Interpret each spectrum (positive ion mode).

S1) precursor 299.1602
70.0654 11 C4H8N+
89.0596 42 C4H9O2+
122.0965 28 C8H12N+
133.0860 27 C6H13O3+
150.0914 39 C9H12NO+
217.1331 21 C13H17N2O+ loss of CH6O4
245.1282 100 C14H17N2O2+ loss of 3 H2O
246.1317 14
283.1743 17
299.1600 15 precursor
Assignment: Tentative composition C14H23N2O5+. Eluted at 1.2 min.

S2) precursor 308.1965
70.0654 100 C4H8N+
71.0688 4
86.0962 5 C5H12N+
96.0809 4
120.0809 34 C8H10N+
139.1234 6 C8H15N2+
170.0813 9 C8H12NO3+
272.1386 4
289.0007 4
308.1964 28 precursor
Assignment: Tentative composition C16H26N3O3+. Eluted at 1.2 min.

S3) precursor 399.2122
70.0654 40 C4H8N+
72.0810 27 C4H10N+
137.0600 22 C8H9O2+
150.0914 49 C9H12NO+
179.0702 7 C10H11O3+
250.1434 44 C14H20NO3+
267.1700 7 C14H23N2O3+
345.1808 100 C19H25N2O4+ loss of 3 H2O
346.1835 22
399.2126 10 precursor
Assignment: Best formula C19H30N2O7 as [M+H]+; not identified further. Eluted at 1.2 min.

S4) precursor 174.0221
86.0060 90 C3H4NS+ loss of C3H4O3
87.0441 31 C4H7O2+ loss of C2HNOS
106.9920 21
125.0026 20
128.0166 100 C5H6NOS+ loss of CH2O2
132.0116 49 C4H6NO2S+ loss of C2H2O
146.0603 16
150.0143 15
158.0028 11 C6H6O3S+•
174.0220 56 precursor
Assignment: Ion formula C6H8NO3S+; adduct and structure open. Eluted at 1.3 min.
Chance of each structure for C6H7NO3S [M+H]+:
15% CC(=O)C1=NC(C(=O)O)CS1 (in silico)
7% 7-oxo-4-thia-1-azabicyclo[3.2.0]heptane-2-carboxylic acid, O=C(O)C1CSC2CC(=O)N21
78% other

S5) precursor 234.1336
87.0442 11 C4H7O2+
88.0393 18 C3H6NO2+
90.0549 100 C3H8NO2+
109.0648 13 C7H9O+
147.0441 20
198.1127 34 C10H16NO3+ loss of 2 H2O
210.9508 11
215.0813 12
216.1225 15 C10H18NO4+ loss of H2O
234.1335 32 precursor
Assignment: Ion formula C10H20NO5+; adduct and structure open. Eluted at 1.4 min.

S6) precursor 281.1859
69.0702 6 C5H9+
72.0810 4 C4H10N+
86.0964 100 C5H12N+
87.0997 7
103.1230 9 C5H15N2+
137.0599 38 C8H9O2+
179.0701 6 C10H11O3+
264.1592 19 C15H22NO3+ loss of NH3
265.1622 3
281.1857 90 precursor
Assignment: Ion C15H25N2O3+, likely [M+H]+ of C15H24N2O3; structure open. Eluted at 1.4 min.
Chance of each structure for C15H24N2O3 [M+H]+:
21% COc1cc(CCC(=O)NCCCCCN)ccc1O (in silico)
79% other

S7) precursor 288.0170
90.9766 26
142.1230 15
162.0549 58 C9H8NO2+
163.0583 7
175.0342 7
208.8835 9
242.0117 100 C9H8NO5S+ loss of CH2O2
243.0147 11
270.0067 7 C10H8NO6S+ loss of H2O
270.2427 13
Assignment: Ion C10H10NO7S+, likely [M+H]+ of C10H9NO7S; structure open. Eluted at 1.4 min.
Chance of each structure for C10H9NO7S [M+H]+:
11% O=C(O)CC1C(=O)Nc2ccc(OS(=O)(=O)O)cc21 (in silico)
89% other

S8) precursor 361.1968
86.0965 83 C5H12N+
116.0707 19 C5H10NO2+
164.1071 31 C10H14NO+
199.1808 25 C11H23N2O+
200.1284 100 C10H18NO3+
218.1386 24 C10H20NO4+
307.1650 78 C16H23N2O4+ loss of 3 H2O
308.1690 15
325.1754 49 C16H25N2O5+ loss of 2 H2O
343.1860 19 C16H27N2O6+ loss of H2O
Assignment: Ion C16H29N2O7+, likely [M+H]+ of C16H28N2O7; structure open. Eluted at 1.4 min.

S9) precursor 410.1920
70.0654 9 C4H8N+
72.0810 100 C4H10N+
73.0844 7
86.0963 7 C5H12N+
102.0551 12 C4H8NO2+
136.0760 16 C8H10NO+
182.0814 19 C9H12NO3+
201.1236 60 C9H17N2O3+
229.1184 43 C10H17N2O4+
293.1132 17 C14H17N2O5+
Assignment: Ion C19H28N3O7+, likely [M+H]+ of C19H27N3O7; structure open. Eluted at 1.6 min.
Chance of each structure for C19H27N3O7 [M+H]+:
44% Val-Glu-Tyr, CC(C)C(N)C(=O)NC(CCC(=O)O)C(=O)NC(Cc1ccc(O)cc1)C(=O)O
5% Glu-Val-Tyr, CC(C)C(NC(=O)C(N)CCC(=O)O)C(=O)NC(Cc1ccc(O)cc1)C(=O)O
51% other

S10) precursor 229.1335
70.0654 13 C4H8N+
84.9597 6
86.0965 13 C5H12N+
105.0699 100 C8H9+
106.0733 11
116.0707 17
130.9671 5
184.1699 17
193.9091 4
229.1335 54 precursor
Assignment: Ion formula C14H17N2O+; adduct and structure open. This ion alone may not settle the call. Eluted at 1.8 min.

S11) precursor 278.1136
80.9480 10
84.0810 18 C5H10N+
130.0865 13 C6H12NO2+
141.0665 20 C6H9N2O2+
149.0239 15 C8H5O3+
150.1281 17 C10H16N+
234.1857 7
260.1027 66 C13H14N3O3+ loss of H2O
261.1071 16
278.1134 100 precursor
Assignment: Ion formula C13H16N3O4+; adduct and structure open. Eluted at 1.9 min.

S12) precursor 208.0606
84.9598 8
94.0651 3
125.9864 3
162.0549 100 C9H8NO2+ loss of CH2O2
163.0582 10
184.9696 2
208.0606 18 precursor
Assignment: Ion C10H10NO4+, likely [M+H]+ of C10H9NO4; structure open. Eluted at 1.9 min.

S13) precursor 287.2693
60.0448 5 C2H6NO+
86.0965 9 C5H12N+
90.9766 6
128.1071 3 C7H14NO+
143.1181 11 C7H15N2O+
220.9346 3
239.2486 3 C15H31N2+ loss of CH4O2
252.2321 5 C16H30NO+ loss of H2O + NH3
269.2589 8 C16H33N2O+ loss of H2O
287.2692 100 precursor
Assignment: Ion formula C16H35N2O2+; adduct and structure open. Eluted at 1.9 min.

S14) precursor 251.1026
146.0967 19 C10H12N+
162.0911 10 C10H12NO+ loss of C2H3NO3
163.0864 12 C9H11N2O+ loss of C3H4O3
189.1026 10 C11H13N2O+ loss of CH2O3
192.1019 9 C11H14NO2+ loss of CHNO2
205.0983 9
206.1178 33
207.0765 37 C10H11N2O3+ loss of C2H4O
233.0921 58 C12H13N2O3+ loss of H2O
251.1025 100 precursor
Assignment: Ion formula C12H15N2O4+; adduct and structure open. Eluted at 1.9 min.

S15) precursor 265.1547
72.0810 32 C4H10N+
89.1073 6 C4H13N2+
116.0707 6
120.0810 9
121.0843 5
145.0286 18 C9H5O2+
177.0548 100 C10H9O3+ loss of C4H12N2
178.0581 9
248.1282 13 C14H18NO3+ loss of NH3
265.1547 20 precursor
Assignment: Level 3: C14H20N2O3 | [M+H]+ | Feruloylputrescine or isomer | Oc1ccc(C=CC(=O)NCCCCN)cc1OC. Eluted at 2.0 min.

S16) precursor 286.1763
70.0654 16 C4H8N+
86.0965 26 C5H12N+
116.0707 100 C5H10NO2+
117.0741 8
129.1024 6 C6H13N2O+
143.1180 34 C7H15N2O+
171.1130 4
188.0684 6
264.0177 25
282.0284 11
Assignment: Level 3: related to the [M+H]+ ion of H-Ile-Pro-OH, CCC(C)C(N)C(=O)N1CCCC1C(=O)O, with +C2H3NO (+57.0215 Da). 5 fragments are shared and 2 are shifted. That gives C13H23N3O4 ([M+H]+). The scaffold is a hypothesis. Eluted at 2.1 min.

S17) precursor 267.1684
70.0654 5 C4H8N+
72.0810 52 C4H10N+
73.0844 18
86.0964 8 C5H12N+
137.0598 5 C8H9O2+
154.0841 24 C6H13NNaO2+
175.0868 6
224.0511 5
250.1433 5
267.1681 100 precursor
Assignment: Ion C12H24N2NaO3+, likely [M+Na]+ of C12H24N2O3; structure open. Eluted at 2.1 min.
Chance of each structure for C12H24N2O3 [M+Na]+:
23% Leucylleucine, CC(C)CC(N)C(=O)NC(CC(C)C)C(=O)O
7% H-Ile-Leu-OH, CCC(C)C(N)C(=O)NC(CC(C)C)C(=O)O
6% Isoleucylisoleucine, CCC(C)C(N)C(=O)NC(C(=O)O)C(C)CC
4% H-Leu-Ile-OH, CCC(C)C(NC(=O)C(N)CC(C)C)C(=O)O
60% other

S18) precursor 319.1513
188.0708 7 C11H10NO2+
231.0764 8 C12H11N2O3+ loss of C2H8N4
233.1397 7 C12H17N4O+ loss of C2H2N2O2
259.1189 20 C13H15N4O2+ loss of CH4N2O
277.1295 100 C13H17N4O3+ loss of CH2N2
278.1330 14
284.1140 7 C14H14N5O2+ loss of H2O + NH3
302.1247 49 C14H16N5O3+ loss of NH3
303.1282 9
319.1512 83 precursor
Assignment: Tentative composition C14H19N6O3+. Eluted at 2.1 min.

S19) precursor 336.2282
72.0810 2
107.0491 12 C7H7O+
114.0915 11 C6H12NO+
143.1180 3
149.0598 5 C9H9O2+
206.1178 100 C12H16NO2+
207.1212 13
319.2015 21 C18H27N2O3+ loss of NH3
320.2047 4
336.2280 74 precursor
Assignment: Ion C18H30N3O3+, likely [M+H]+ of C18H29N3O3; structure open. Likely class: Phenols. Eluted at 2.1 min.
Chance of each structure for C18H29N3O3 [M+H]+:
22% CC(=O)NCCCCNCCCNC(=O)CCc1ccc(O)cc1 (in silico)
78% other

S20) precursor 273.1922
70.0654 18 C4H8N+
72.0810 10 C4H10N+
86.0964 10
115.0867 11 C5H11N2O+
116.0707 11 C5H10NO2+
158.0924 32 C6H12N3O2+
175.1191 24 C6H15N4O2+ loss of C6H10O
214.1439 11 C11H20NO3+ loss of CH5N3
256.1654 15 C12H22N3O3+ loss of NH3
273.1921 100 precursor
Assignment: Tentative: Arg-C6:0 (C12H24N4O3, [M+H]+), CCCCCC(=O)NC(CCCNC(=N)N)C(=O)O, or a close isomer. Eluted at 2.2 min.

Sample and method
Organism: Homo sapiens
Acquired on: Q Exactive
Preparation in this study: Stool extracts analysed by LC-MS/MS on a Q Exactive with data-dependent acquisition.
Study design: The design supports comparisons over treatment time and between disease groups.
Time: week 6
Clinical group: ulcerative colitis
Material: feces
Dataset: Untargeted Metabolomics Samples UCSD
Repository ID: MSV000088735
